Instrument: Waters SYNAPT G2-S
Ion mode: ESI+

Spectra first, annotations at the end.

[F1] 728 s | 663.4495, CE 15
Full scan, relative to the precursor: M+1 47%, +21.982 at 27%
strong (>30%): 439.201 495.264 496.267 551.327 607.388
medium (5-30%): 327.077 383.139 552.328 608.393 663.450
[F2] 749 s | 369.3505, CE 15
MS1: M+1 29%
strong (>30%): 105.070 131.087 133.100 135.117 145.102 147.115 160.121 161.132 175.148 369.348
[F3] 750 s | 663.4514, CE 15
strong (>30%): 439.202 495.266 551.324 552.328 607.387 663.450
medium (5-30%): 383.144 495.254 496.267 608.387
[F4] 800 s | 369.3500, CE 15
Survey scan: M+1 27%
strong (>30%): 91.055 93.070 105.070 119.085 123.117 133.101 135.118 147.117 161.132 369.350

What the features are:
F1 (663.4495): C42H63O4P, seen as [M+H]+. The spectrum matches Tris(2,4-di-tert-butylphenyl)phosphate, CC(C)(C)c1ccc(OP(=O)(Oc2ccc(C(C)(C)C)cc2C(C)(C)C)Oc2ccc(C(C)(C)C)cc2C(C)(C)C)c(C(C)(C)C)c1 (MSI level 2). Class: Organic acids and derivatives > Organic phosphoric acids and derivatives.
Peaks: 663.450 = precursor; 607.388 = C38H56O4P+ (C4H8 lost); 551.327 = C34H48O4P+; 495.264 = C30H40O4P+; 439.201 = C26H32O4P+; 383.139 = C22H24O4P+; 327.077 = C18H16O4P+
F2 (369.3505): The ion is C27H45+.
Peaks: 175.148 = C13H19+; 161.132 = C12H17+; 145.102 = C11H13+; 135.117 = C10H15+; 131.087 = C10H11+; 105.070 = C8H9+
Candidates for C27H44 [M+H]+, with the chance of each: CC(C)CCCC(C)C1CCC2C3C=CC4=CCCCC4(C)C3CCC12C 0.14; CC(C)CCCC(C)C1CCC2C3C=CC45CC4CCC5(C)C3CCC12C 0.07; Cholesta-3,5-diene, CC(C)CCCC(C)C1CCC2C3CC=C4C=CCCC4(C)C3CCC12C 0.07; something else 0.72
F3 (663.4514): Neutral formula C42H63O4P ([M+H]+); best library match Tris(2,4-di-tert-butylphenyl)phosphate, SMILES CC(C)(C)c1ccc(OP(=O)(Oc2ccc(C(C)(C)C)cc2C(C)(C)C)Oc2ccc(C(C)(C)C)cc2C(C)(C)C)c(C(C)(C)C)c1. Compound class: Organic acids and derivatives / Organic phosphoric acids and derivatives.
Peaks: 663.450 = precursor; 495.266 = C30H40O4P+; 439.202 = C26H32O4P+; 383.144 = C22H24O4P+
F4 (369.3500): The ion is C27H45+.
Peaks: 369.350 = precursor; 161.132 = C12H17+; 147.117 = C11H15+; 135.118 = C10H15+; 133.101 = C10H13+; 123.117 = C9H15+; 119.085 = C9H11+; 105.070 = C8H9+; 93.070 = C7H9+; 91.055 = C7H7+
